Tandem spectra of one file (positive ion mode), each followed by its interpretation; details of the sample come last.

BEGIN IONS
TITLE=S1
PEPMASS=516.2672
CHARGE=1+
70.0649 237 C4H8N+
72.0806 45 C4H10N+
84.0441 50 C4H6NO+
84.0803 41 C5H10N+
86.0960 183 C5H12N+
87.0551 47 C3H7N2O+
88.8978 33
102.0550 57 C4H8NO2+
116.0705 484 C5H10NO2+
126.9481 32
133.8302 39
152.1332 36
173.0925 52 C7H13N2O3+
173.1287 999 C8H17N2O2+
183.0765 66 C8H11N2O3+
187.1080 174 C8H15N2O3+
201.0872 58 C8H13N2O4+
201.1236 379 C9H17N2O3+
211.1556 33
217.1198 35
229.1552 274 C11H21N2O3+
243.1346 35
330.1663 193 C14H24N3O6+
332.2028 34
376.0333 38
392.7095 37
401.2019 109 C17H29N4O7+
403.2282 49
END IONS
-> C22H38N5O9+; most likely C22H37N5O9 as [M+H]+. No structure assigned. Class: Polypeptides. Elutes at 3.0 min.

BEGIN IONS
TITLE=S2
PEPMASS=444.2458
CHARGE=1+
70.0648 999 C4H8N+
71.0681 212
72.0805 56 C4H10N+
84.0442 28
84.0804 24
86.0961 147 C5H12N+
117.0657 71 C4H9N2O2+
134.0964 34
141.1024 32
142.1060 21
145.0606 117 C5H9N2O3+
146.0642 20
167.0818 21
171.0764 38
171.1494 82 C9H19N2O+
184.1523 22
199.1441 28
229.1550 914 C11H21N2O3+
230.1583 987
247.1291 39
END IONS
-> C19H34N5O7+; most likely C19H33N5O7 as [M+H]+. No structure assigned. Class: Polypeptides. Elutes at 2.9 min.

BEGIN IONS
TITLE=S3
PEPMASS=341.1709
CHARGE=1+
70.0650 59 C4H8N+
72.0807 39 C4H10N+
83.0604 50 C4H7N2+
84.0438 21
84.0808 87 C5H10N+
85.0283 180 C4H5O2+
86.0964 36 C5H12N+
97.0760 491 C5H9N2+
109.0760 32
116.0704 21
131.0339 23
134.0967 38 C9H12N+
138.0549 22
155.0428 69
165.1389 44 C10H17N2+
182.1294 94
209.0916 19
211.1443 845 C11H19N2O2+
211.1683 17
227.1029 143 C10H15N2O4+
323.1608 37 C16H23N2O5+ (H2O lost)
341.1708 999 C16H25N2O6+ precursor
END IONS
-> The ion is C16H25N2O6+. Class: Carboxylic acids and derivatives. Elutes at 2.9 min.

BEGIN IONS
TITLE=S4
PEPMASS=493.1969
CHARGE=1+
84.0443 550 C4H6NO+
104.0528 238 C4H10NS+
104.0705 235 C4H10NO2+
122.0599 118 C7H8NO+
123.0917 67 C7H11N2+
130.0499 237 C5H8NO3+
133.0318 326 C5H9O2S+
142.0864 259 C7H12NO2+
150.0583 999 C5H12NO2S+
168.0657 193 C8H10NO3+
169.0974 181 C8H13N2O2+
170.0813 822 C8H12NO3+
195.0756 71 C9H11N2O3+
215.1027 124 C9H15N2O4+
216.0692 350 C9H14NO3S+
223.0715 233 C10H11N2O4+
241.0819 368 C10H13N2O5+
278.1137 149 C13H16N3O4+
279.1005 254
280.1293 84 C13H18N3O4+
296.1244 692 C13H18N3O5+
298.1398 101 C13H20N3O5+
326.1340 154 C14H20N3O6+
344.1440 191 C14H22N3O7+
372.1208 92 C15H22N3O6S+
390.1326 301 C15H24N3O7S+
475.1850 351 C19H31N4O8S+ (H2O lost)
493.1955 166 C19H33N4O9S+ precursor
END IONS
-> C19H33N4O9S+; most likely C19H32N4O9S as [M+H]+. No structure assigned. Class: Carboxylic acids and derivatives. Elutes at 2.8 min.

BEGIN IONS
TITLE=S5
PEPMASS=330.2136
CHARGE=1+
60.0442 74 C2H6NO+
70.0649 999 C4H8N+
71.0491 44 C4H7O+
72.0807 51 C4H10N+
74.0598 125 C3H8NO+
84.0443 67 C4H6NO+
84.0805 116 C5H10N+
86.0962 345 C5H12N+
95.0602 123 C5H7N2+
112.0869 81 C5H10N3+
114.0916 46 C6H12NO+
115.0865 124 C5H11N2O+
116.0704 131 C5H10NO2+
132.1020 97 C6H14NO2+
134.0964 94 C9H12N+
143.0816 60 C6H11N2O2+
153.1018 37
157.0967 65 C7H13N2O2+
158.0810 52 C7H12NO3+
171.0755 62 C7H11N2O3+
171.1131 156 C8H15N2O2+
182.0926 43 C8H12N3O2+
187.1440 65 C9H19N2O2+
199.1206 40
201.1025 42 C12H13N2O+
217.1298 486 C8H17N4O3+
229.1549 229 C11H21N2O3+
330.2133 78 C14H28N5O4+ precursor
END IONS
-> C14H28N5O4+; most likely C14H27N5O4 as [M+H]+. No structure assigned. Class: Carboxylic acids and derivatives. Elutes at 2.8 min.

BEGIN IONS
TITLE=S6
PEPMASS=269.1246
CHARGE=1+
70.0650 97 C4H8N+
81.0334 999 C5H5O+
84.0443 103 C4H6NO+
95.0603 29
110.0712 125 C5H8N3+
124.0869 37
130.0499 155 C5H8NO3+
155.0814 86 C7H11N2O2+
156.0767 57 C6H10N3O2+
END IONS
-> C11H17N4O4+; most likely C11H16N4O4 as [M+H]+. No structure assigned. Class: Carboxylic acids and derivatives. Elutes at 2.8 min.
Candidates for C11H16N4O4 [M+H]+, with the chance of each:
  Histidylhydroxyproline, NC(Cc1c[nH]cn1)C(=O)N1CC(O)CC1C(=O)O, p=0.12
  none of these, p=0.88

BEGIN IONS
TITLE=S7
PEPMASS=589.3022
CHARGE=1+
130.0499 65 C5H8NO3+
147.0765 190 C5H11N2O3+
171.1129 34
172.1156 30
199.1077 27
217.1372 162 C10H21N2OS+
227.1030 50
244.1292 999 C10H18N3O4+
245.1320 44
345.1766 136 C14H25N4O6+
346.1794 29
END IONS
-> C25H45N6O8S+; most likely C25H44N6O8S as [M+H]+. No structure assigned. Class: Polypeptides. Elutes at 2.8 min.

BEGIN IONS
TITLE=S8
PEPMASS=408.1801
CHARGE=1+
70.0648 150 C4H8N+
84.0443 287 C4H6NO+
84.0804 68 C5H10N+
86.0599 81 C4H8NO+
86.0961 61 C5H12N+
100.1120 87 C6H14N+
102.0548 67 C4H8NO2+
104.0527 471 C4H10NS+
122.0599 252 C7H8NO+
130.0499 172 C5H8NO3+
133.0317 565 C5H9O2S+
134.0964 193 C9H12N+
145.0443 58
148.0972 140 C6H14NO3+
150.0583 878 C5H12NO2S+
167.0816 223 C8H11N2O2+
168.0656 317 C8H10NO3+
169.0972 170 C8H13N2O2+
170.0651 99 C4H12NO6+
170.0809 105 C8H12NO3+
195.0766 174 C9H11N2O3+
213.0873 999 C9H13N2O4+
214.0712 62 C9H12NO5+
215.0862 68 C5H15N2O7+
216.0693 290 C9H14NO3S+
241.1183 68 C11H17N2O4+
259.1299 87
390.1701 252 C16H28N3O6S+ (H2O lost)
END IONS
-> C16H30N3O7S+; most likely C16H29N3O7S as [M+H]+. No structure assigned. Class: Carboxylic acids and derivatives. Elutes at 2.9 min.

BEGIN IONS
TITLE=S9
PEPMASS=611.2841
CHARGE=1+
84.0804 40 C5H10N+
98.0877 37
266.1119 117
324.1347 65
342.1436 43 C10H24N5O6S+
354.3581 39
386.1723 135
421.1918 44
439.2000 299 C20H31N4O5S+
465.2131 38
483.2263 377 C22H35N4O6S+
522.2355 163 C22H37N5NaO6S+ (C3H7NO2 lost)
566.2616 183 C24H41N5NaO7S+ (CH3NO lost)
567.2592 122
571.2046 47
611.2854 999 C25H44N6NaO8S+ precursor
END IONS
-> C25H44N6NaO8S+; most likely C25H44N6O8S as [M+Na]+. No structure assigned. Class: Polypeptides. This ion alone may not settle the call. Elutes at 2.8 min.

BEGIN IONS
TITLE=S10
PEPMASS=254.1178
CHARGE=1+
55.0541 45 C4H7+
69.0695 50 C5H9+
70.0649 56 C4H8N+
72.0806 101 C4H10N+
78.8926 37
84.0439 56 C4H6NO+
84.0806 51 C5H10N+
86.0963 49
91.0539 66 C7H7+
99.9015 46
105.0696 56 C8H9+
111.0548 39
130.0656 82 C9H8N+
134.0963 62 C9H12N+
137.0352 49
180.0810 55 C13H10N+ (C3H6O2 lost)
181.1009 141 C14H13+ (C2H3NO2 lost)
193.0889 151 C14H11N+•
207.1037 74 C15H13N+•
208.1123 574 C15H14N+ (CH2O2 lost)
254.1180 999 C16H16NO2+ precursor
END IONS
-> The ion is C16H16NO2+. Elutes at 3.0 min.

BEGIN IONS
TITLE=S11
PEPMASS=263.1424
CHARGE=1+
56.0493 999 C3H6N+
61.0105 325 C2H5S+
70.0650 77 C4H8N+
74.0599 50 C3H8NO+
86.0962 130 C5H12N+
104.0527 402 C4H10NS+
116.0705 141 C5H10NO2+
120.0807 186 C8H10N+
132.1019 36
172.1156 24
215.1394 22
END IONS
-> C11H23N2O3S+; most likely C11H22N2O3S as [M+H]+. No structure assigned. Class: Carboxylic acids and derivatives. Elutes at 2.9 min.
Candidates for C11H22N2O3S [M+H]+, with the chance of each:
  methionylisoleucine, CCC(C)C(NC(=O)C(N)CCSC)C(=O)O, p=0.30
  Met-Leu, CSCCC(N)C(=O)NC(CC(C)C)C(=O)O, p=0.17
  none of these, p=0.53

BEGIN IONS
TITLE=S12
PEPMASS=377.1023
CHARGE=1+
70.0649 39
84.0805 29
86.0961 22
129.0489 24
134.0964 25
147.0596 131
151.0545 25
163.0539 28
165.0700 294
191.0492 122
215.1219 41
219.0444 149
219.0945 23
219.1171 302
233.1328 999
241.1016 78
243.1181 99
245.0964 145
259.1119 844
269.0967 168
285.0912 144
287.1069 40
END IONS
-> No confident match or formula. Elutes at 2.9 min.

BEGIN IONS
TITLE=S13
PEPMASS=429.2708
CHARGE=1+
70.0648 822 C4H8N+
72.0804 147 C4H10N+
84.0805 65 C5H10N+
86.0961 161 C5H12N+
95.0601 45 C5H7N2+
110.0709 115 C5H8N3+
112.0870 21
112.1118 31
114.0913 54 C6H12NO+
116.0702 32
124.0868 156 C6H10N3+
126.0911 23
128.0702 31
134.0961 277 C9H12N+
138.1025 81 C7H12N3+
156.0766 314 C6H10N3O2+
157.1334 36
160.1118 172 C11H14N+
168.0768 60 C7H10N3O2+
185.1649 119 C10H21N2O+
188.1070 44 C12H14NO+
199.1068 34
206.1170 24
213.1598 41 C11H21N2O2+
217.1186 999 C9H17N2O4+
229.1550 79 C11H21N2O3+
231.1488 25
275.1396 68
END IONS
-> C20H37N4O6+; most likely C20H36N4O6 as [M+H]+. No structure assigned. Class: Polypeptides. Elutes at 2.8 min.

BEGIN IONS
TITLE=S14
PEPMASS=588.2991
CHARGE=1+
86.0968 840 C5H12N+
87.0557 961 C3H7N2O+
102.0556 260 C4H8NO2+
115.0509 533 C4H7N2O2+
127.0510 320 C5H7N2O2+
133.0620 184
172.0732 257
183.1144 889
201.1249 999 C12H15N3+•
211.1096 789 C13H13N3+•
213.1252 220 C13H15N3+•
229.0952 891
229.1200 383 C11H13N6+
230.0793 957
240.1363 496
246.1471 400 C13H18N4O+•
268.1315 297 C15H16N4O+•
281.1158 179 C16H15N3O2+•
297.1582 275 C16H19N5O+•
310.1790 334 C20H24NO2+
315.1697 308 C18H23N2O3+
325.1538 260
342.1804 206
343.1641 292
360.1906 359 C19H26N3O4+
394.1765 201 C22H24N3O4+
439.1987 225 C23H27N4O5+
440.1819 619
END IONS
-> C24H42N7O10+; most likely C24H41N7O10 as [M+H]+. No structure assigned. Elutes at 3.0 min.

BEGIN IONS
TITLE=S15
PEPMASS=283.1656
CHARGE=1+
57.0699 30 C4H9+
59.0490 35 C3H7O+
69.0697 47 C5H9+
70.0650 60 C4H8N+
72.0806 33 C4H10N+
81.0699 25
84.0442 29 C4H6NO+
84.0805 44 C5H10N+
86.0964 26
89.0593 49
95.0601 89 C5H7N2+
96.0635 25
97.0759 328 C5H9N2+
103.0541 73 C8H7+
109.0759 81 C6H9N2+
119.0728 64
123.0915 117 C7H11N2+
134.0964 536 C9H12N+
135.0998 122
137.1072 37
165.1026 23
169.0972 670 C8H13N2O2+
183.1128 648 C9H15N2O2+
197.1290 56 C10H17N2O2+ (C4H6O2 lost)
224.1278 24
237.1604 49 C13H21N2O2+ (CH2O2 lost)
243.1134 64
283.1656 999 C14H23N2O4+ precursor
END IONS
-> Best ion formula, uncertain: C14H23N2O4+. Elutes at 2.9 min.

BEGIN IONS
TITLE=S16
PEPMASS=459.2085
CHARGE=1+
70.0649 999 C4H8N+
72.0808 38
84.0806 59 C5H10N+
86.0961 116 C5H12N+
88.0391 78 C3H6NO2+
125.0707 54 C6H9N2O+
132.1021 54 C6H14NO2+
134.0964 81 C9H12N+
141.1026 40
167.0818 68 C8H11N2O2+
183.1134 71 C9H15N2O2+
185.0922 725 C8H13N2O3+
187.1075 33
195.0770 54 C9H11N2O3+
196.0607 89 C9H10NO4+
201.1237 85 C9H17N2O3+
213.0872 451 C9H13N2O4+
213.1229 33
215.1396 92 C10H19N2O3+
229.1190 29
229.1549 179 C11H21N2O3+
247.1293 85 C10H19N2O5+
250.0845 32
268.0932 41 C11H14N3O5+
310.1036 49 C13H16N3O6+
328.1147 326
344.1820 103 C15H26N3O6+
459.2050 29 C19H31N4O9+ precursor
END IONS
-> C19H31N4O9+; most likely C19H30N4O9 as [M+H]+. No structure assigned. Elutes at 3.0 min.

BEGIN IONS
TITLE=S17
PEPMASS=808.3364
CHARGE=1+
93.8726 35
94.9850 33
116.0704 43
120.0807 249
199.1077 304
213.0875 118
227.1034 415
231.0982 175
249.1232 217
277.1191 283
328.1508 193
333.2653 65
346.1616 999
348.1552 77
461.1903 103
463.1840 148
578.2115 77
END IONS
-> Unassigned. Elutes at 2.8 min.

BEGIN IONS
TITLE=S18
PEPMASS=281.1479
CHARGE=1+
70.0651 125 C4H8N+
72.0805 105 C4H10N+
84.0808 128 C5H10N+
91.0537 53 C7H7+
120.0810 146 C8H10N+
123.0794 64 C8H11O+
134.0966 196 C9H12N+
136.0762 105 C8H10NO+
149.0231 69 C8H5O3+
193.1314 999 C9H18N2NaO+ (C3H4O3 lost)
194.1156 188 C9H17NNaO2+ (C3H5NO2 lost)
281.1483 492 C12H22N2NaO4+ precursor
END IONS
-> C12H22N2NaO4+; most likely C12H22N2O4 as [M+Na]+. No structure assigned. Class: Carboxylic acids and derivatives. Elutes at 2.9 min.
Candidates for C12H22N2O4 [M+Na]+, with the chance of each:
  CCCC(=O)NCCCCC(NC(C)=O)C(=O)O (in silico), p=0.12
  CC(=O)NCCCCCCC(NC(C)=O)C(=O)O (in silico), p=0.03
  none of these, p=0.85

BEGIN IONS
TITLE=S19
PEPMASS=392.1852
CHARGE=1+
69.0698 28
70.0651 32
84.0443 115 C4H6NO+
86.0600 89 C4H8NO+
86.0964 309 C5H12N+
102.0549 66 C4H8NO2+
104.0528 358 C4H10NS+
114.0549 58 C5H8NO2+
122.0600 83 C7H8NO+
130.0499 110 C5H8NO3+
131.0162 25
133.0318 519 C5H9O2S+
150.0584 999 C5H12NO2S+
168.0657 136 C8H10NO3+
170.0636 26
216.0691 180 C9H14NO3S+
262.0742 66 C10H16NO5S+
279.1012 352 C10H19N2O5S+
END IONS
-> C16H30N3O6S+; most likely C16H29N3O6S as [M+H]+. No structure assigned. Class: Carboxylic acids and derivatives. Elutes at 2.9 min.
Candidates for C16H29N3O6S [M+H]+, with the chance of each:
  CCC(C)C(N)C(=O)NC(CCC(=O)NC(CCSC)C(=O)O)C(=O)O (in silico), p=0.08
  CSCCC(NC(=O)CCC(NC(=O)C(N)CC(C)C)C(=O)O)C(=O)O (in silico), p=0.06
  none of these, p=0.86

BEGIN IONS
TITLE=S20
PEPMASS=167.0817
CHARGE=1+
80.0491 29
81.0445 40 C4H5N2+ (C4H6O2 lost)
84.9594 51
94.0649 33
107.0602 22
108.0680 292 C6H8N2+•
121.0758 999 C7H9N2+ (CH2O2 lost)
122.0837 542 C7H10N2+•
123.0916 57 C7H11N2+ (CO2 lost)
149.0709 80 C8H9N2O+ (H2O lost)
167.0816 422 C8H11N2O2+ precursor
END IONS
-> C8H11N2O2+; most likely C8H10N2O2 as [M+H]+. No structure assigned. Elutes at 2.8 min.

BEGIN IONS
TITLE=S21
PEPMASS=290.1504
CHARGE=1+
60.0807 28
68.0493 150 C4H6N+
70.0650 53 C4H8N+
74.0598 194 C3H8NO+
84.0806 208 C5H10N+
85.0839 82
86.0598 55 C4H8NO+
86.0962 43 C5H12N+
91.0539 52 C7H7+
97.0759 999 C5H9N2+
98.0824 24
120.0807 84 C8H10N+
126.0553 48 C6H8NO2+
134.0966 38
143.0820 89 C6H11N2O2+
175.0870 76 C10H11N2O+
185.1065 30
185.1366 33
186.0910 38
244.1446 218 C14H18N3O+ (CH2O2 lost)
249.1251 38
290.1508 344 C15H20N3O3+ precursor
END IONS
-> C15H20N3O3+; most likely C15H19N3O3 as [M+H]+. No structure assigned. Class: Carboxylic acids and derivatives. Elutes at 2.9 min.
Candidates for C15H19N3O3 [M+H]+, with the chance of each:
  CC1=NCCC(C(=O)NC(Cc2ccccc2)C(=O)O)N1 (in silico), p=0.12
  none of these, p=0.88

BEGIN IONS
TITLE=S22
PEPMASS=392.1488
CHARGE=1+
69.0697 25
70.0649 76 C4H8N+
84.0441 162 C4H6NO+
84.0807 37
86.0599 80 C4H8NO+
86.0962 295 C5H12N+
102.0549 64 C4H8NO2+
104.0527 351 C4H10NS+
114.0549 70 C5H8NO2+
116.9853 20
122.0600 78 C7H8NO+
130.0499 128 C5H8NO3+
131.0161 20
133.0318 563 C5H9O2S+
134.0963 33
148.0601 20
149.0235 26
150.0585 999 C5H12NO2S+
168.0658 164 C8H10NO3+
170.0639 29
216.0697 162 C9H14NO3S+
261.1453 22
262.0748 63 C10H16NO5S+
279.1022 332
END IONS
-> C15H26N3O7S+; most likely C15H25N3O7S as [M+H]+. No structure assigned. Class: Carboxylic acids and derivatives. Elutes at 2.9 min.
Candidates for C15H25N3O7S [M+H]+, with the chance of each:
  CSCCC(NC(=O)CCC(NC(=O)C(C)NC(C)=O)C(=O)O)C(=O)O (in silico), p=0.16
  none of these, p=0.84

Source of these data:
Organism or sample type: Amycolatopsis japonicum
Mass spectrometer: Orbitrap ID-X
Preparation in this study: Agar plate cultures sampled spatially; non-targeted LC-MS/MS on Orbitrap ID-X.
Genotype: EDDS gene deletion mutant
Setting: agar plate
Study: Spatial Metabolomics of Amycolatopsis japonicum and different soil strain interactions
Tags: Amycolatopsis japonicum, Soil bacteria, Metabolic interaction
